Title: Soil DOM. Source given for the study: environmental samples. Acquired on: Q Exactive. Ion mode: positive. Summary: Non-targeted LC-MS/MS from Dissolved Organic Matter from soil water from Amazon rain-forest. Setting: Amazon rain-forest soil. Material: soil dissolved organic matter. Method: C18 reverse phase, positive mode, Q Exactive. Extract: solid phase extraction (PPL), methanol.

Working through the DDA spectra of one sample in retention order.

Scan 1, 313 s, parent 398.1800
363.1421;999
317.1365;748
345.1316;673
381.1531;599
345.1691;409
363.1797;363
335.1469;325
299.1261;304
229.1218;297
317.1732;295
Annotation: C19H28NO8+; most likely C19H24O8 as [M+NH4]+. No structure assigned. Estimated probability 0.95.
Peak formulas, by exact mass: 381.1531 C19H25O8+ (NH3 lost); 363.1421 C19H23O7+ (H2O + NH3 lost); 345.1316 C19H21O6+ (2 H2O + NH3 lost); 335.1469 C18H23O6+ (CH5NO2 lost); 317.1365 C18H21O5+ (CH7NO3 lost); 299.1261 C18H19O4+ (CH9NO4 lost); 229.1218 C15H17O2+ (C4H11NO6 lost)

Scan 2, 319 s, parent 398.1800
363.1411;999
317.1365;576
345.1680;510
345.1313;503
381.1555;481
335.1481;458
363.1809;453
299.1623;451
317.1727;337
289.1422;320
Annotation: C19H28NO8+; most likely C19H24O8 as [M+NH4]+. No structure assigned. Estimated probability 0.95.
Peak formulas, by exact mass: 363.1411 C19H23O7+ (H2O + NH3 lost); 345.1313 C19H21O6+ (2 H2O + NH3 lost); 335.1481 C18H23O6+ (CH5NO2 lost); 317.1365 C18H21O5+ (CH7NO3 lost); 289.1422 C17H21O4+ (C2H7NO4 lost)

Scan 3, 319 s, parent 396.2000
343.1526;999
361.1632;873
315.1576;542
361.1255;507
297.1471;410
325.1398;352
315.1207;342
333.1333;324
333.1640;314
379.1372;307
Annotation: C20H30NO7+; most likely C20H26O7 as [M+NH4]+. No structure assigned. Estimated probability 0.96.
Peak formulas, by exact mass: 361.1632 C20H25O6+ (H2O + NH3 lost); 343.1526 C20H23O5+ (2 H2O + NH3 lost); 315.1576 C19H23O4+ (CH7NO3 lost); 315.1207 C18H19O5+ (C2H11NO2 lost); 297.1471 C19H21O3+ (CH9NO4 lost)

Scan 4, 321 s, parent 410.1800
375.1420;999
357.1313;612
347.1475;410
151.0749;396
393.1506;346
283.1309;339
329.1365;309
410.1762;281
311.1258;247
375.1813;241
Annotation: C20H28NO8+; most likely C20H24O8 as [M+NH4]+. No structure assigned. Estimated probability 0.91.
Peak formulas, by exact mass: 410.1762 precursor; 375.1420 C20H23O7+ (H2O + NH3 lost); 357.1313 C20H21O6+ (2 H2O + NH3 lost); 347.1475 C19H23O6+ (CH5NO2 lost); 329.1365 C19H21O5+ (CH7NO3 lost); 311.1258 C19H19O4+ (CH9NO4 lost); 283.1309 C18H19O3+ (C2H9NO5 lost); 151.0749 C9H11O2+

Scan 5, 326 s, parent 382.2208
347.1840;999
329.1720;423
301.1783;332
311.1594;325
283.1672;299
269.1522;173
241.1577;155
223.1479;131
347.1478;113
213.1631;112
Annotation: C20H32NO6+; most likely C20H28O6 as [M+NH4]+. No structure assigned. Estimated probability 0.98.
Structure candidates for C20H28O6 [M+NH4]+, most likely first: 0.04 CC1=CC2OC(=O)CC3C(C)(CC(=O)O)C(C(C)(C)C(=O)O)CCC23C1; 0.04 CC12CCCC3(C)C1C(CC1(CO1)C31CCC3(COC(O)C3)O1)OC2=O; 0.03 CC1CC2OC(=O)C3(C)C(=O)CCC(C)(C23)C12CCC1(COC(O)C1)O2; 0.89 other
Peak formulas, by exact mass: 347.1840 C20H27O5+ (H2O + NH3 lost); 329.1720 C20H25O4+ (2 H2O + NH3 lost); 301.1783 C19H25O3+ (CH7NO3 lost); 283.1672 C19H23O2+ (CH9NO4 lost); 269.1522 C18H21O2+ (C2H11NO4 lost); 241.1577 C17H21O+ (C3H11NO5 lost); 223.1479 C17H19+ (C3H13NO6 lost); 213.1631 C16H21+ (C4H11NO6 lost)

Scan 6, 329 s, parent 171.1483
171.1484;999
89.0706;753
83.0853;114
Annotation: C9H19N2O+; most likely C9H18N2O as [M+H]+. No structure assigned. Estimated probability 0.94.
Structure candidates for C9H18N2O [M+H]+, most likely first: 0.08 2-amino-N-cyclohexylpropanamide, CC(N)C(=O)NC1CCCCC1; 0.04 2-(methylamino)-N-(1-methylcyclopentyl)acetamide, CNCC(=O)NC1(C)CCCC1; 0.04 1-Cyclohexyl-3-ethylurea, CCNC(=O)NC1CCCCC1; 0.84 other
Peak formulas, by exact mass: 171.1484 precursor; 89.0706 C3H9N2O+ (C6H10 lost); 83.0853 C6H11+ (C3H8N2O lost)

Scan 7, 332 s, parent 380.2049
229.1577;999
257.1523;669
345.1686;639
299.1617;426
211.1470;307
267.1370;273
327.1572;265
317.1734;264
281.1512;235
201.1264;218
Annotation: The ion is C20H30NO6+. Estimated probability 1.00.
Peak formulas, by exact mass: 345.1686 C20H25O5+ (H2O + NH3 lost); 327.1572 C20H23O4+ (2 H2O + NH3 lost); 317.1734 C19H25O4+ (CH5NO2 lost); 299.1617 C19H23O3+ (CH7NO3 lost); 281.1512 C19H21O2+ (CH9NO4 lost); 267.1370 C18H19O2+ (C2H11NO4 lost); 257.1523 C17H21O2+ (C3H9NO4 lost); 229.1577 C16H21O+ (C4H9NO5 lost); 211.1470 C16H19+ (C4H11NO6 lost); 201.1264 C14H17O+ (C6H13NO5 lost)

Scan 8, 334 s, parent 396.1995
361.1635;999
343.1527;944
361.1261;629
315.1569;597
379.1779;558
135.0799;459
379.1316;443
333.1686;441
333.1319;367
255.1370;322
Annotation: C20H30NO7+; most likely C20H26O7 as [M+NH4]+. No structure assigned. Estimated probability 0.96.
Peak formulas, by exact mass: 361.1635 C20H25O6+ (H2O + NH3 lost); 343.1527 C20H23O5+ (2 H2O + NH3 lost); 333.1686 C19H25O5+ (CH5NO2 lost); 333.1319 C18H21O6+ (C2H9NO lost); 315.1569 C19H23O4+ (CH7NO3 lost); 255.1370 C17H19O2+ (C3H11NO5 lost); 135.0799 C9H11O+

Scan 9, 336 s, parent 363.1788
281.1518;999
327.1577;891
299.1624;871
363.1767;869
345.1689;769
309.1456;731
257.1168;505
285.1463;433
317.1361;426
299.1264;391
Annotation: C20H27O6+; most likely C20H26O6 as [M+H]+. No structure assigned. Estimated probability 0.89.
Peak formulas, by exact mass: 363.1767 precursor; 345.1689 C20H25O5+ (H2O lost); 327.1577 C20H23O4+ (2 H2O lost); 317.1361 C18H21O5+ (C2H6O lost); 299.1624 C19H23O3+ (CH2O2 + H2O lost); 299.1264 C18H19O4+ (C2H8O2 lost); 285.1463 C18H21O3+ (C2H6O3 lost); 281.1518 C19H21O2+ (CH6O4 lost); 257.1168 C16H17O3+ (C4H10O3 lost)

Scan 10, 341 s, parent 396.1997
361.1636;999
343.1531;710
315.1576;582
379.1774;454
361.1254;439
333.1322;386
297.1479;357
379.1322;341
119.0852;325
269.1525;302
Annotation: C20H30NO7+; most likely C20H26O7 as [M+NH4]+. No structure assigned. Estimated probability 0.96.
Peak formulas, by exact mass: 361.1636 C20H25O6+ (H2O + NH3 lost); 343.1531 C20H23O5+ (2 H2O + NH3 lost); 333.1322 C18H21O6+ (C2H9NO lost); 315.1576 C19H23O4+ (CH7NO3 lost); 297.1479 C19H21O3+ (CH9NO4 lost); 269.1525 C18H21O2+ (C2H9NO5 lost); 119.0852 C9H11+

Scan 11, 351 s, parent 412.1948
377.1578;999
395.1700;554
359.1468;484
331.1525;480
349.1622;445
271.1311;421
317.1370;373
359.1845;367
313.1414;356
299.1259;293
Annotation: C20H30NO8+; most likely C20H26O8 as [M+NH4]+. No structure assigned. Estimated probability 0.96.
Peak formulas, by exact mass: 377.1578 C20H25O7+ (H2O + NH3 lost); 359.1468 C20H23O6+ (2 H2O + NH3 lost); 349.1622 C19H25O6+ (CH5NO2 lost); 331.1525 C19H23O5+ (CH7NO3 lost); 317.1370 C18H21O5+ (C2H9NO3 lost); 313.1414 C19H21O4+ (CH9NO4 lost); 299.1259 C18H19O4+ (C2H11NO4 lost); 271.1311 C17H19O3+ (C3H11NO5 lost)

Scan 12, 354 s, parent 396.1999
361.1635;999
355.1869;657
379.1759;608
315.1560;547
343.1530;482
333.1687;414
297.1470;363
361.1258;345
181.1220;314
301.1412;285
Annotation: C20H30NO7+; most likely C20H26O7 as [M+NH4]+. No structure assigned. Estimated probability 0.95.
Peak formulas, by exact mass: 361.1635 C20H25O6+ (H2O + NH3 lost); 343.1530 C20H23O5+ (2 H2O + NH3 lost); 333.1687 C19H25O5+ (CH5NO2 lost); 301.1412 C18H21O4+ (C2H9NO3 lost); 297.1470 C19H21O3+ (CH9NO4 lost); 181.1220 C11H17O2+

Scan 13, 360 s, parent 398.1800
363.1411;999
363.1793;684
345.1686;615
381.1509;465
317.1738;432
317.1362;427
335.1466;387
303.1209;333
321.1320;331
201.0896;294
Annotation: C19H28NO8+; most likely C19H24O8 as [M+NH4]+. No structure assigned. Estimated probability 0.96.
Peak formulas, by exact mass: 363.1411 C19H23O7+ (H2O + NH3 lost); 335.1466 C18H23O6+ (CH5NO2 lost); 321.1320 C17H21O6+ (C2H7NO2 lost); 317.1362 C18H21O5+ (CH7NO3 lost); 303.1209 C17H19O5+ (C2H9NO3 lost); 201.0896 C13H13O2+ (C6H15NO6 lost)

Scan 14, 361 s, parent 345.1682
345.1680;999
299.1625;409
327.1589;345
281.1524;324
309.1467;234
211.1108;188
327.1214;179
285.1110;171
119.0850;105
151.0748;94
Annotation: The ion is C20H25O5+. Estimated probability 1.00.
Peak formulas, by exact mass: 345.1680 precursor; 327.1589 C20H23O4+ (H2O lost); 309.1467 C20H21O3+ (2 H2O lost); 299.1625 C19H23O3+ (CH2O2 lost); 285.1110 C17H17O4+ (C3H8O lost); 281.1524 C19H21O2+ (CH2O2 + H2O lost); 211.1108 C15H15O+ (C5H10O4 lost); 151.0748 C9H11O2+ (C11H14O3 lost); 119.0850 C9H11+

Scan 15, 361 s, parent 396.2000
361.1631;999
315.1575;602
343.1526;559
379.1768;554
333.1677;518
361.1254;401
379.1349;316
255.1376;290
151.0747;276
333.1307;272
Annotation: C20H30NO7+; most likely C20H26O7 as [M+NH4]+. No structure assigned. Estimated probability 0.95.
Peak formulas, by exact mass: 361.1631 C20H25O6+ (H2O + NH3 lost); 343.1526 C20H23O5+ (2 H2O + NH3 lost); 333.1677 C19H25O5+ (CH5NO2 lost); 333.1307 C18H21O6+ (C2H9NO lost); 315.1575 C19H23O4+ (CH7NO3 lost); 255.1376 C17H19O2+ (C3H11NO5 lost); 151.0747 C9H11O2+

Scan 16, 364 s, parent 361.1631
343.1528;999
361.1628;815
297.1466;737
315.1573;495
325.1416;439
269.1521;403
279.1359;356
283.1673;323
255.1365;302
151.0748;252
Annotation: The ion is C20H25O6+. Estimated probability 1.00.
Peak formulas, by exact mass: 361.1628 precursor; 343.1528 C20H23O5+ (H2O lost); 325.1416 C20H21O4+ (2 H2O lost); 315.1573 C19H23O4+ (CH2O2 lost); 297.1466 C19H21O3+ (CH2O2 + H2O lost); 283.1673 C19H23O2+ (CH2O4 lost); 279.1359 C19H19O2+ (CH6O4 lost); 269.1521 C18H21O2+ (C2H4O4 lost); 255.1365 C17H19O2+ (C3H6O4 lost); 151.0748 C9H11O2+

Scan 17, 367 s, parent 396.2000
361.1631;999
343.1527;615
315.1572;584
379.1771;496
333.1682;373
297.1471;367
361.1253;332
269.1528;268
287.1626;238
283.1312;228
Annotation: C20H30NO7+; most likely C20H26O7 as [M+NH4]+. No structure assigned. Estimated probability 0.96.
Peak formulas, by exact mass: 361.1631 C20H25O6+ (H2O + NH3 lost); 343.1527 C20H23O5+ (2 H2O + NH3 lost); 333.1682 C19H25O5+ (CH5NO2 lost); 315.1572 C19H23O4+ (CH7NO3 lost); 297.1471 C19H21O3+ (CH9NO4 lost); 287.1626 C18H23O3+ (C2H7NO4 lost); 283.1312 C18H19O3+ (C2H11NO4 lost); 269.1528 C18H21O2+ (C2H9NO5 lost)

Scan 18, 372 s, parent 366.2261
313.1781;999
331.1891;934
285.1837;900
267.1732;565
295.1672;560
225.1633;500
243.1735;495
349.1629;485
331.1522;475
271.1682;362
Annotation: C20H32NO5+; most likely C20H28O5 as [M+NH4]+. No structure assigned. Estimated probability 0.99.
Structure candidates for C20H28O5 [M+NH4]+, most likely first: 0.07 Tricholomalide B, C=C(CO)C1(O)C=C2C(=O)CC(C(C)C)C2(C)CC2OC(=O)CC21C; 0.04 Tricholomalide C, C=C(CO)C12C=C3C(=O)CC(C(C)C)C3(C)CC(O)C1(C)CC(=O)O2; 0.03 Tricholomalide A, C=C1COC2C3C(=O)CC(C(C)C)C3(C)CC3OC(=O)CC3(C)C12O; 0.86 other
Peak formulas, by exact mass: 331.1891 C20H27O4+ (H2O + NH3 lost); 313.1781 C20H25O3+ (2 H2O + NH3 lost); 295.1672 C20H23O2+ (H9NO3 lost); 285.1837 C19H25O2+ (CH7NO3 lost); 271.1682 C18H23O2+ (C2H9NO3 lost); 267.1732 C19H23O+ (CH9NO4 lost); 243.1735 C17H23O+ (C3H9NO4 lost); 225.1633 C17H21+ (C3H11NO5 lost)

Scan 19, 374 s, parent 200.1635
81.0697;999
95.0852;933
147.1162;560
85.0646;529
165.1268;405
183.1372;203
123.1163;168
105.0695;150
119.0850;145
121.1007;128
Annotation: The ion is C11H22NO2+. Estimated probability 0.96.
Peak formulas, by exact mass: 183.1372 C11H19O2+ (NH3 lost); 165.1268 C11H17O+ (H2O + NH3 lost); 147.1162 C11H15+ (2 H2O + NH3 lost); 123.1163 C9H15+ (C2H7NO2 lost); 121.1007 C9H13+ (C2H9NO2 lost); 119.0850 C9H11+ (C2H11NO2 lost); 105.0695 C8H9+ (C3H13NO2 lost); 95.0852 C7H11+ (C4H11NO2 lost); 85.0646 C5H9O+ (C6H13NO lost); 81.0697 C6H9+ (C5H13NO2 lost)

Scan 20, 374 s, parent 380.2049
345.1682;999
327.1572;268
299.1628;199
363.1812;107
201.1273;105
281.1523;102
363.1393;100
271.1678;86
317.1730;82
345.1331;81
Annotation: C20H30NO6+; most likely C20H26O6 as [M+NH4]+. No structure assigned. Estimated probability 0.94.
Peak formulas, by exact mass: 345.1682 C20H25O5+ (H2O + NH3 lost); 327.1572 C20H23O4+ (2 H2O + NH3 lost); 317.1730 C19H25O4+ (CH5NO2 lost); 299.1628 C19H23O3+ (CH7NO3 lost); 281.1523 C19H21O2+ (CH9NO4 lost); 271.1678 C18H23O2+ (C2H7NO4 lost); 201.1273 C14H17O+ (C6H13NO5 lost)

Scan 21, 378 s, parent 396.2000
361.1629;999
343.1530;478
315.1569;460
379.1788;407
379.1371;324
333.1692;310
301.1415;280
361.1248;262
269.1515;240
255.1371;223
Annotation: C20H30NO7+; most likely C20H26O7 as [M+NH4]+. No structure assigned. Estimated probability 0.95.
Peak formulas, by exact mass: 361.1629 C20H25O6+ (H2O + NH3 lost); 343.1530 C20H23O5+ (2 H2O + NH3 lost); 333.1692 C19H25O5+ (CH5NO2 lost); 315.1569 C19H23O4+ (CH7NO3 lost); 301.1415 C18H21O4+ (C2H9NO3 lost); 269.1515 C18H21O2+ (C2H9NO5 lost); 255.1371 C17H19O2+ (C3H11NO5 lost)

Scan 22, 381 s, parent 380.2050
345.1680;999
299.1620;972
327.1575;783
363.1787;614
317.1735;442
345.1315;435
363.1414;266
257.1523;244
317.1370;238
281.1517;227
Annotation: C20H30NO6+; most likely C20H26O6 as [M+NH4]+. No structure assigned. Estimated probability 0.96.
Peak formulas, by exact mass: 363.1787 C20H27O6+ (NH3 lost); 345.1680 C20H25O5+ (H2O + NH3 lost); 327.1575 C20H23O4+ (2 H2O + NH3 lost); 317.1735 C19H25O4+ (CH5NO2 lost); 317.1370 C18H21O5+ (C2H9NO lost); 299.1620 C19H23O3+ (CH7NO3 lost); 281.1517 C19H21O2+ (CH9NO4 lost); 257.1523 C17H21O2+ (C3H9NO4 lost)

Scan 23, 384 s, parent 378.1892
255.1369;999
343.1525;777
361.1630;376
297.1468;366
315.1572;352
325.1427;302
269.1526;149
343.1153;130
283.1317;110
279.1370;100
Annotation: C20H28NO6+; most likely C20H24O6 as [M+NH4]+. No structure assigned. Estimated probability 0.92.
Peak formulas, by exact mass: 361.1630 C20H25O6+ (NH3 lost); 343.1525 C20H23O5+ (H2O + NH3 lost); 325.1427 C20H21O4+ (2 H2O + NH3 lost); 315.1572 C19H23O4+ (CH5NO2 lost); 297.1468 C19H21O3+ (CH7NO3 lost); 283.1317 C18H19O3+ (C2H9NO3 lost); 279.1370 C19H19O2+ (CH9NO4 lost); 269.1526 C18H21O2+ (C2H7NO4 lost); 255.1369 C17H19O2+ (C3H9NO4 lost)

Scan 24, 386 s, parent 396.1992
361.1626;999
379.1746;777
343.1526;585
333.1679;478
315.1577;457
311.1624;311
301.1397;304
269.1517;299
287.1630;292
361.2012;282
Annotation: C20H30NO7+; most likely C20H26O7 as [M+NH4]+. No structure assigned. Estimated probability 0.96.
Peak formulas, by exact mass: 379.1746 C20H27O7+ (NH3 lost); 361.1626 C20H25O6+ (H2O + NH3 lost); 343.1526 C20H23O5+ (2 H2O + NH3 lost); 333.1679 C19H25O5+ (CH5NO2 lost); 315.1577 C19H23O4+ (CH7NO3 lost); 287.1630 C18H23O3+ (C2H7NO4 lost); 269.1517 C18H21O2+ (C2H9NO5 lost)

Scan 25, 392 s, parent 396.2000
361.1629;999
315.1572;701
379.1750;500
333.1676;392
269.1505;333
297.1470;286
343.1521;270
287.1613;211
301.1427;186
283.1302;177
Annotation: C20H30NO7+; most likely C20H26O7 as [M+NH4]+. No structure assigned. Estimated probability 0.95.
Peak formulas, by exact mass: 379.1750 C20H27O7+ (NH3 lost); 361.1629 C20H25O6+ (H2O + NH3 lost); 343.1521 C20H23O5+ (2 H2O + NH3 lost); 333.1676 C19H25O5+ (CH5NO2 lost); 315.1572 C19H23O4+ (CH7NO3 lost); 301.1427 C18H21O4+ (C2H9NO3 lost); 297.1470 C19H21O3+ (CH9NO4 lost)

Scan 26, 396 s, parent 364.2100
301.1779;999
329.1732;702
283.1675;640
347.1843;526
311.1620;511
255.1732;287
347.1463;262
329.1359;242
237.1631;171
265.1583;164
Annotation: C20H30NO5+; most likely C20H26O5 as [M+NH4]+. No structure assigned. Estimated probability 0.92.
Peak formulas, by exact mass: 347.1843 C20H27O5+ (NH3 lost); 329.1732 C20H25O4+ (H2O + NH3 lost); 311.1620 C20H23O3+ (2 H2O + NH3 lost); 301.1779 C19H25O3+ (CH5NO2 lost); 283.1675 C19H23O2+ (CH7NO3 lost); 265.1583 C19H21O+ (CH9NO4 lost); 255.1732 C18H23O+ (C2H7NO4 lost); 237.1631 C18H21+ (C2H9NO5 lost)

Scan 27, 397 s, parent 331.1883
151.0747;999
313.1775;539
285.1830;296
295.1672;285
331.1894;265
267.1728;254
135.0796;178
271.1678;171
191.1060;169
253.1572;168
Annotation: The ion is C20H27O4+. Estimated probability 1.00.
Peak formulas, by exact mass: 331.1894 precursor; 313.1775 C20H25O3+ (H2O lost); 295.1672 C20H23O2+ (2 H2O lost); 285.1830 C19H25O2+ (CH2O2 lost); 271.1678 C18H23O2+ (C2H4O2 lost); 267.1728 C19H23O+ (CH2O2 + H2O lost); 253.1572 C18H21O+ (C2H6O3 lost); 191.1060 C12H15O2+ (C8H12O2 lost); 151.0747 C9H11O2+ (C11H16O2 lost); 135.0796 C9H11O+ (C11H16O3 lost)

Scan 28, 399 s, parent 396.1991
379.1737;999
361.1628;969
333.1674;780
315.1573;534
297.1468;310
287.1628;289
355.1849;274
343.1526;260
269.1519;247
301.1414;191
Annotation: C20H30NO7+; most likely C20H26O7 as [M+NH4]+. No structure assigned. Estimated probability 0.96.
Peak formulas, by exact mass: 379.1737 C20H27O7+ (NH3 lost); 361.1628 C20H25O6+ (H2O + NH3 lost); 343.1526 C20H23O5+ (2 H2O + NH3 lost); 333.1674 C19H25O5+ (CH5NO2 lost); 315.1573 C19H23O4+ (CH7NO3 lost); 301.1414 C18H21O4+ (C2H9NO3 lost); 297.1468 C19H21O3+ (CH9NO4 lost); 287.1628 C18H23O3+ (C2H7NO4 lost); 269.1519 C18H21O2+ (C2H9NO5 lost)

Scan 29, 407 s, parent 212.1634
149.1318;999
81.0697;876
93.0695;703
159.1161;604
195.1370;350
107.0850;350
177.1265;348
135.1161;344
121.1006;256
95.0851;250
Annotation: The ion is C12H22NO2+. Estimated probability 1.00.
Peak formulas, by exact mass: 195.1370 C12H19O2+ (NH3 lost); 177.1265 C12H17O+ (H2O + NH3 lost); 159.1161 C12H15+ (2 H2O + NH3 lost); 149.1318 C11H17+ (CH5NO2 lost); 135.1161 C10H15+ (C2H7NO2 lost); 121.1006 C9H13+ (C3H9NO2 lost); 107.0850 C8H11+ (C4H11NO2 lost); 95.0851 C7H11+ (C5H11NO2 lost); 93.0695 C7H9+ (C5H13NO2 lost); 81.0697 C6H9+ (C6H13NO2 lost)

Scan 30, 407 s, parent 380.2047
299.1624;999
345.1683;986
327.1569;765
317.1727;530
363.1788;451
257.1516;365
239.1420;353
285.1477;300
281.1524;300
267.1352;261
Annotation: C20H30NO6+; most likely C20H26O6 as [M+NH4]+. No structure assigned. Estimated probability 0.95.
Peak formulas, by exact mass: 363.1788 C20H27O6+ (NH3 lost); 345.1683 C20H25O5+ (H2O + NH3 lost); 327.1569 C20H23O4+ (2 H2O + NH3 lost); 317.1727 C19H25O4+ (CH5NO2 lost); 299.1624 C19H23O3+ (CH7NO3 lost); 285.1477 C18H21O3+ (C2H9NO3 lost); 281.1524 C19H21O2+ (CH9NO4 lost); 257.1516 C17H21O2+ (C3H9NO4 lost); 239.1420 C17H19O+ (C3H11NO5 lost)
